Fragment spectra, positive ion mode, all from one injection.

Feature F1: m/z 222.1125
above 50% of base peak	176.106 [C11H14NO+ (CH2O2 lost)], 204.101 [C12H14NO2+ (H2O lost)], 222.112 [precursor]
20-50%	164.070 [C9H10NO2+ (C3H6O lost)]
below 5%	91.878, 118.065, 136.075 [C8H10NO+ (C4H6O2 lost)], 162.091 [C10H12NO+ (C2H4O2 lost)]
Call: Ion C12H16NO3+, likely [M+H]+ of C12H15NO3; structure open. Retention time: 13.1 min.

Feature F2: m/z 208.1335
above 50% of base peak	208.132 [precursor]
20-50%	120.080 [C8H10N+ (C4H8O2 lost)], 136.075 [C8H10NO+ (C4H8O lost)]
5-20%	84.960, 91.877, 134.060 [C8H8NO+ (C4H10O lost)], 135.068, 138.091 [C8H12NO+ (C4H6O lost)], 143.997, 148.075 [C9H10NO+ (C3H8O lost)], 152.070 [C8H10NO2+ (C4H8 lost)], 162.091 [C10H12NO+ (C2H6O lost)], 164.105 [C10H14NO+ (C2H4O lost)], 166.086 [C9H12NO2+ (C3H6 lost)], 190.122 [C12H16NO+ (H2O lost)], 202.949
below 5%	71.050 [C4H7O+], 101.067
Call: Composition C12H18NO2+; not identified further. Retention time: 13.4 min.

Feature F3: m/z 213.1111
above 50% of base peak	139.038 [C7H7O3+ (C4H10O lost)]
5-20%	97.029 [C5H5O2+], 139.075 [C8H11O2+ (C3H6O2 lost)], 169.085 [C9H13O3+ (C2H4O lost)], 195.101 [C11H15O3+ (H2O lost)], 213.111 [precursor]
below 5%	83.050 [C5H7O+], 111.081, 123.080 [C8H11O+ (C3H6O3 lost)], 139.111, 167.106 [C10H15O2+ (CH2O2 lost)]
Call: Composition C11H17O4+; not identified further. Retention time: 17.1 min.

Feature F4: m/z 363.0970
above 50% of base peak	146.060 [C9H8NO+], 174.055 [C10H8NO2+]
20-50%	158.059 [C10H8NO+], 186.054 [C11H8NO2+]
5-20%	202.049 [C11H8NO3+], 317.091 [C19H13N2O3+ (CH2O2 lost)], 345.085 [C20H13N2O4+ (H2O lost)]
below 5%	57.088, 192.031, 316.902
Call: Ion C20H15N2O5+, likely [M+H]+ of C20H14N2O5; structure open. Retention time: 16.5 min.

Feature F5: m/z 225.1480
above 50% of base peak	109.101 [C8H13+], 207.137 [C13H19O2+ (H2O lost)]
20-50%	207.119, 225.148 [precursor]
5-20%	69.071 [C5H9+], 83.050 [C5H7O+], 95.086 [C7H11+], 99.044 [C5H7O2+], 107.085 [C8H11+], 113.060 [C6H9O2+], 127.039 [C6H7O3+ (C7H14 lost)], 133.101 [C10H13+ (C3H8O3 lost)], 141.055 [C7H9O3+ (C6H12 lost)], 149.133 [C11H17+ (C2H4O3 lost)], 153.073, 169.085 [C9H13O3+ (C4H8 lost)], 179.117, 182.018
Call: Composition C13H21O3+; not identified further. Retention time: 15.4 min.

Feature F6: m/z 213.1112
above 50% of base peak	139.038 [C7H7O3+ (C4H10O lost)]
5-20%	83.050 [C5H7O+], 97.029 [C5H5O2+], 139.075 [C8H11O2+ (C3H6O2 lost)], 169.085 [C9H13O3+ (C2H4O lost)], 195.101 [C11H15O3+ (H2O lost)], 213.111 [precursor]
below 5%	111.080, 123.080, 139.111, 167.106 [C10H15O2+ (CH2O2 lost)]
Call: Ion C11H17O4+, likely [M+H]+ of C11H16O4; structure open. Retention time: 17.6 min.
Structure candidates for C11H16O4 [M+H]+, most likely first: Germicidin O, Cc1c(C(C)C(C)O)oc(=O)c(C)c1O: 22%; Germicidin N, CCc1c(O)cc(C(C)C(C)O)oc1=O: 17%; none of these: 61%

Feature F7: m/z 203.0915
above 50% of base peak	83.050 [C5H7O+]
20-50%	118.065, 162.054, 203.091 [precursor]
5-20%	55.055 [C4H7+], 101.060 [C5H9O2+], 113.060 [C6H9O2+ (C3H6O3 lost)]
below 5%	71.050 [C4H7O+], 161.081 [C7H13O4+ (C2H2O lost)]
Call: Composition C9H15O5+; not identified further. Retention time: 16.7 min.
Structure candidates, most likely first: CC(=O)OCC12COC(C)(OC1)OC2 as [M+H]+: 16%; CC(=O)OCC(CO)(CO)COC(C)=O as [M+H-H2O]+: 14%; [3-(acetyloxymethyl)oxetan-3-yl]methyl acetate, CC(=O)OCC1(COC(C)=O)COC1 as [M+H]+: 8%; none of these: 62%

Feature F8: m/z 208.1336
above 50% of base peak	208.132 [precursor]
20-50%	136.075 [C8H10NO+ (C4H8O lost)]
5-20%	120.081 [C8H10N+ (C4H8O2 lost)], 134.060 [C8H8NO+ (C4H10O lost)], 135.067, 148.075 [C9H10NO+ (C3H8O lost)], 162.091 [C10H12NO+ (C2H6O lost)], 164.106 [C10H14NO+ (C2H4O lost)], 190.122 [C12H16NO+ (H2O lost)]
below 5%	166.085 [C9H12NO2+ (C3H6 lost)], 180.138 [C11H18NO+ (CO lost)]
Call: Composition C12H18NO2+; not identified further. Retention time: 17.4 min.

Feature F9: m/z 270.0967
above 50% of base peak	198.054 [C12H8NO2+ (H8O4 lost)], 216.065 [C12H10NO3+ (3 H2O lost)], 234.075 [C12H12NO4+ (2 H2O lost)]
5-20%	68.099, 85.029 [C4H5O2+], 120.044 [C7H6NO+], 144.044 [C9H6NO+], 162.055 [C9H8NO2+], 170.059 [C11H8NO+], 184.044, 239.862, 252.087 [C12H14NO5+ (H2O lost)]
below 5%	234.135
Call: Ion C12H16NO6+, likely [M+H]+ of C12H15NO6; structure open. Class: Benzene and substituted derivatives. Retention time: 15.4 min.
Structure candidates for C12H15NO6 [M+H]+, most likely first: 2-(2,3,4,5-tetrahydroxypent-1-enylamino)benzoic acid, O=C(O)c1ccccc1NC=C(O)C(O)C(O)CO: 48%; 2-[(2,3,4-trihydroxyoxolan-2-yl)methylamino]benzoic acid, O=C(O)c1ccccc1NCC1(O)OCC(O)C1O: 13%; Nc1c(C(=O)O)cccc1C1OC(CO)C(O)C1O: 6%; O=C(O)c1ccccc1NC1OC(CO)C(O)C1O: 4%; 2-[(3,4,5-trihydroxyoxan-2-yl)amino]benzoic acid, O=C(O)c1ccccc1NC1OCC(O)C(O)C1O: 4%; none of these: 25%

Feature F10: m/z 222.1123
above 50% of base peak	162.091 [C10H12NO+ (C2H4O2 lost)], 222.112 [precursor]
20-50%	204.102 [C12H14NO2+ (H2O lost)]
5-20%	135.067, 176.107 [C11H14NO+ (CH2O2 lost)]
below 5%	70.990, 73.982, 91.884, 141.117, 144.818, 183.782
Call: Ion C12H16NO3+, likely [M+H]+ of C12H15NO3; structure open. Retention time: 14.8 min.

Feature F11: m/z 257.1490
above 50% of base peak	116.071 [C5H10NO2+]
20-50%	114.091 [C6H12NO+]
5-20%	70.066 [C4H8N+], 72.081 [C4H10N+], 86.097 [C5H12N+], 98.061 [C5H8NO+], 211.144 [C11H19N2O2+ (CH2O2 lost)]
below 5%	142.087 [C7H12NO2+]
Call: Ion C12H21N2O4+, likely [M+H]+ of C12H20N2O4; structure open. Class: Carboxylic acids and derivatives. Retention time: 14.3 min.
Structure candidates for C12H20N2O4 [M+H]+, most likely first: CC(=O)NC(C(=O)N1CCCC1C(=O)O)C(C)C: 51%; none of these: 49%

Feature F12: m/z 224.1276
above 50% of base peak	206.117 [C12H16NO2+ (H2O lost)]
20-50%	152.070 [C8H10NO2+ (C4H8O lost)], 176.037, 224.127 [precursor]
5-20%	77.006, 136.076 [C8H10NO+ (C4H8O2 lost)], 162.091 [C10H12NO+ (C2H6O2 lost)], 164.070 [C9H10NO2+ (C3H8O lost)], 188.106 [C12H14NO+ (2 H2O lost)]
below 5%	84.883, 91.884, 150.091 [C9H12NO+ (C3H6O2 lost)], 178.124, 182.081 [C9H12NO3+ (C3H6 lost)], 206.082
Call: Composition C12H18NO3+; not identified further. Retention time: 15.3 min.

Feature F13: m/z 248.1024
above 50% of base peak	188.070 [C11H10NO2+ (piece *C(Cc1c[nH]c2ccccc12)C(=O)O)]
20-50%	146.060 [C9H8NO+], 159.091 [C10H11N2+ tryptophan immonium]
5-20%	132.081 [C9H10N+ (piece *Cc1c[nH]c2ccccc12)], 185.071 [C11H9N2O+ (CH5NO2 lost)], 187.085 [C11H11N2O+ (CH3NO2 lost)], 202.097 [C11H12N3O+ (CH2O2 lost)], 231.076 [C12H11N2O3+ (NH3 lost)]
below 5%	130.065 [C9H8N+ indolylmethyl (quinolinium)], 144.080 [C10H10N+], 167.107, 185.116
Call: Level 2: C12H13N3O3 | [M+H]+ | NC(=O)NC(Cc1c[nH]c2ccccc12)C(=O)O. Retention time: 15.9 min.

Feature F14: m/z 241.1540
above 50% of base peak	116.107 [C6H14NO+], 241.155 [precursor]
20-50%	107.085 [C8H11+], 181.122 [C11H17O2+ (CH4N2O lost)], 199.132 [C11H19O3+ (CH2N2 lost)], 223.144 [C12H19N2O2+ (H2O lost)]
5-20%	70.066 [C4H8N+], 83.050 [C5H7O+], 117.070 [C9H9+], 119.085 [C9H11+], 141.090 [C8H13O2+], 152.106 [C9H14NO+ (C3H7NO2 lost)], 159.116, 180.102 [C10H14NO2+ (C2H7NO lost)], 195.148 [C11H19N2O+ (CH2O2 lost)], 197.128 [C10H17N2O2+ (C2H4O lost)], 205.122, 213.158 [C11H21N2O2+ (CO lost)]
Call: Ion C12H21N2O3+, likely [M+H]+ of C12H20N2O3; structure open. Class: Carboxylic acids and derivatives. Retention time: 14.6 min.

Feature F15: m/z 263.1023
above 50% of base peak	120.081 [C8H10N+]
5-20%	83.050 [C5H7O+], 98.024 [C4H4NO2+], 166.086 [C9H12NO2+ (C4H3NO2 lost)], 203.091, 217.097 [C12H13N2O2+ (CH2O2 lost)]
below 5%	70.029, 113.059, 200.070
Call: Ion C13H15N2O4+, likely [M+H]+ of C13H14N2O4; structure open. Class: Carboxylic acids and derivatives. Retention time: 18.0 min.
Structure candidates for C13H14N2O4 [M+H]+, most likely first: NC(=O)C=CC(=O)NC(Cc1ccccc1)C(=O)O (in silico): 16%; none of these: 84%

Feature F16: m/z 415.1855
above 50% of base peak	120.081 [C8H10N+], 162.091 [C10H12NO+], 166.086 [C9H12NO2+]
5-20%	190.085 [C11H12NO2+], 208.096 [C11H14NO3+]
Call: Composition C22H27N2O6+; not identified further. Class: Carboxylic acids and derivatives. Retention time: 15.6 min.
Structure candidates for C11H13NO3 [2M+H]+, most likely first: N-acetylphenylalanine, CC(=O)NC(Cc1ccccc1)C(=O)O: 30%; none of these: 70%

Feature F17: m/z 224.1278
above 50% of base peak	224.127 [precursor]
20-50%	164.106 [C10H14NO+ (C2H4O2 lost)], 206.117 [C12H16NO2+ (H2O lost)]
5-20%	60.045 [C2H6NO+], 73.083, 136.075 [C8H10NO+ (C4H8O2 lost)], 160.080, 178.086 [C10H12NO2+ (C2H6O lost)], 178.122 [C11H16NO+ (CH2O2 lost)], 183.102 [C10H15O3+ (C2H3N lost)]
below 5%	83.868, 122.063, 132.080 [C9H10N+ (C3H8O3 lost)]
Call: Composition C12H18NO3+; not identified further. Retention time: 13.7 min.

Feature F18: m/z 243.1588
above 50% of base peak	109.101 [C8H13+]
20-50%	67.055 [C5H7+], 127.039 [C6H7O3+], 207.137 [C13H19O2+ (2 H2O lost)], 225.147 [C13H21O3+ (H2O lost)]
5-20%	55.055 [C4H7+], 69.070 [C5H9+], 79.055 [C6H7+], 81.070 [C6H9+], 83.050 [C5H7O+], 95.086 [C7H11+], 107.085 [C8H11+], 119.085 [C9H11+], 127.112 [C8H15O+], 133.101 [C10H13+], 152.057, 161.131 [C12H17+ (CH6O4 lost)], 243.158 [precursor]
Call: Ion C13H23O4+, likely [M+H]+ of C13H22O4; structure open. Retention time: 17.4 min.

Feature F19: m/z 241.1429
above 50% of base peak	107.086 [C8H11+], 181.122 [C11H17O2+ (C2H4O2 lost)], 199.132 [C11H19O3+ (C2H2O lost)], 205.122 [C13H17O2+ (2 H2O lost)]
20-50%	95.086 [C7H11+], 119.086 [C9H11+], 141.091 [C8H13O2+], 223.132 [C13H19O3+ (H2O lost)], 241.142 [precursor]
5-20%	57.035 [C3H5O+], 67.055 [C5H7+], 71.050 [C4H7O+], 81.071 [C6H9+], 93.070 [C7H9+], 141.054 [C7H9O3+], 147.117 [C11H15+ (C2H6O4 lost)], 159.117 [C12H15+ (CH6O4 lost)], 185.117 [C10H17O3+ (C3H4O lost)]
Call: Ion C13H21O4+, likely [M+H]+ of C13H20O4; structure open. Retention time: 15.7 min.

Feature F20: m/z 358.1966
above 50% of base peak	86.097 [C5H12N+], 116.071 [C5H10NO2+]
5-20%	70.066 [C4H8N+]
below 5%	132.967, 225.121
Call: Ion C16H28N3O6+, likely [M+H]+ of C16H27N3O6; structure open. Class: Carboxylic acids and derivatives. Retention time: 17.9 min.
Structure candidates for C16H27N3O6 [M+H]+, most likely first: CCC(C)C(NC(=O)C(CO)NC(C)=O)C(=O)N1CCCC1C(=O)O (in silico): 12%; none of these: 88%

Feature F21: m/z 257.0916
above 50% of base peak	229.096 [C13H13N2O2+ (CO lost)], 257.091 [precursor]
20-50%	211.086 [C13H11N2O+ (CH2O2 lost)]
5-20%	239.081 [C14H11N2O2+ (H2O lost)]
below 5%	81.001, 91.878, 106.025, 116.070, 165.920, 169.076 [C11H9N2+ (C3H4O3 lost)], 220.758
Call: Ion C14H13N2O3+, likely [M+H]+ of C14H12N2O3; structure open. Retention time: 17.6 min.

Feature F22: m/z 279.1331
above 50% of base peak	146.059 [C9H8NO+], 149.023 [C8H5O3+], 174.054 [C10H8NO2+]
20-50%	88.039 [C3H6NO2+], 94.065 [C6H8N+], 130.049 [C5H8NO3+], 148.111 [C10H14N+], 158.045 [C6H8NO4+], 175.123 [C11H15N2+], 192.065 [C10H10NO3+ (C4H9NO lost)], 279.130 [precursor]
5-20%	60.045 [C2H6NO+], 163.123 [C10H15N2+], 176.106 [C11H14NO+], 182.078, 191.118 [C11H15N2O+ (C3H4O3 lost)], 202.049 [C11H8NO3+ (C3H11NO lost)], 237.123 [C12H17N2O3+ (C2H2O lost)]
Call: Best ion formula, uncertain: C14H19N2O4+. Retention time: 14.1 min.

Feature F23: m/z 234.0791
above 50% of base peak	120.048 [C4H10NOS+]
20-50%	78.038 [C2H8NS+], 97.029 [C5H5O2+], 103.021 [C4H7OS+]
5-20%	60.045 [C2H6NO+], 61.012 [C2H5S+], 86.060 [C4H8NO+], 91.883, 115.039 [C5H7O3+], 133.049 [C5H9O4+], 178.060, 188.070, 216.067 [C9H14NO3S+ (H2O lost)]
below 5%	84.039, 105.945, 125.853
Call: Ion C9H16NO4S+, likely [M+H]+ of C9H15NO4S; structure open. Class: Fatty Acyls. Retention time: 14.4 min.

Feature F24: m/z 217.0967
above 50% of base peak	100.039 [C4H6NO2+], 175.086 [C10H11N2O+ (C2H2O lost)]
20-50%	72.045 [C3H6NO+], 118.065 [C8H8N+ (C4H5NO2 lost)], 157.075 [C10H9N2+ (C2H4O2 lost)], 158.059 [C10H8NO+ (C2H5NO lost)]
5-20%	130.065 [C9H8N+ (C3H5NO2 lost)], 171.091 [C11H11N2+ (CH2O2 lost)]
below 5%	199.085 [C12H11N2O+ (H2O lost)], 217.096 [precursor]
Call: Composition C12H13N2O2+; not identified further. Class: Indoles and derivatives. Retention time: 17.8 min.

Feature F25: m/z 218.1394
above 50% of base peak	150.077 [C6H8N5+ (C5H8 lost)], 162.077 [C7H8N5+ (C4H8 lost)]
5-20%	69.071 [C5H9+], 72.045, 100.040, 176.090, 218.139 [precursor]
below 5%	73.938, 119.068, 158.080, 200.127
Call: Ion C11H16N5+, likely [M+H]+ of C11H15N5; structure open. Retention time: 17.3 min.
Structure candidates for C11H15N5 [M+H]+, most likely first: 9-methyl-N-(3-methylbut-2-enyl)purin-6-amine, CC(C)=CCNc1ncnc2c1ncn2C: 50%; CC(C)=CCNc1ncnc2c1cnn2C: 7%; 7-methyl-N-(3-methylbut-2-enyl)purin-6-amine, CC(C)=CCNc1ncnc2ncn(C)c12: 7%; none of these: 36%

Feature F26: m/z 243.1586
above 50% of base peak	109.101 [C8H13+]
20-50%	207.137 [C13H19O2+ (2 H2O lost)]
5-20%	67.055 [C5H7+], 69.070 [C5H9+], 81.070 [C6H9+], 83.050 [C5H7O+], 95.086 [C7H11+], 107.086 [C8H11+], 127.039 [C6H7O3+], 157.085 [C8H13O3+ (C5H10O lost)], 169.085 [C9H13O3+ (C4H10O lost)], 225.148 [C13H21O3+ (H2O lost)], 243.158 [precursor]
below 5%	55.055, 83.086, 127.112 [C8H15O+], 133.101, 141.054 [C7H9O3+]
Call: Ion C13H23O4+, likely [M+H]+ of C13H22O4; structure open. Retention time: 15.3 min.

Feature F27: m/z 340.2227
above 50% of base peak	70.066 [C4H8N+], 167.154 [C10H19N2+]
20-50%	84.081 [C5H10N+], 153.138 [C9H17N2+], 181.133 [C10H17N2O+], 195.148 [C11H19N2O+], 209.128 [C11H17N2O2+], 223.143 [C12H19N2O2+], 243.170 [C12H23N2O3+ (C5H7NO lost)], 340.222 [precursor]
5-20%	72.081 [C4H10N+], 86.097 [C5H12N+], 91.884, 98.097 [C6H12N+], 175.816, 177.058, 187.108 [C8H15N2O3+], 298.220
Call: Ion C17H30N3O4+, likely [M+H]+ of C17H29N3O4; structure open. Retention time: 14.7 min.

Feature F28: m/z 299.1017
above 50% of base peak	132.102, 188.070 [C11H10NO2+]
20-50%	112.039 [C5H6NO2+], 146.060 [C9H8NO+]
5-20%	144.080 [C10H10N+], 194.008, 250.074, 252.075
below 5%	82.047, 88.972, 114.091, 146.017
Call: Ion C16H15N2O4+, likely [M+H]+ of C16H14N2O4; structure open. Retention time: 14.3 min.
Structure candidates for C16H14N2O4 [M+H]+, most likely first: 2-(2-furylcarbonylamino)-3-indol-3-ylpropanoic acid, O=C(NC(Cc1c[nH]c2ccccc12)C(=O)O)c1ccco1: 11%; none of these: 89%

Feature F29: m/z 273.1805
above 50% of base peak	114.091 [C6H12NO+], 128.107 [C7H14NO+]
5-20%	72.081 [C4H10N+], 86.097 [C5H12N+], 160.096 [C7H14NO3+], 174.112 [C8H16NO3+ (C5H9NO lost)], 273.179 [precursor]
below 5%	160.134, 218.149
Call: Ion C13H25N2O4+, likely [M+H]+ of C13H24N2O4; structure open. Class: Carboxylic acids and derivatives. Retention time: 16.3 min.

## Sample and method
Organism or sample type: Streptomyces coelicolor
Acquired on: Diones UltiMate 3000
Preparation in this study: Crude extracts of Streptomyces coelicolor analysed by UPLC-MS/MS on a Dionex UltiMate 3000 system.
Study: Streptomyces data August 2019
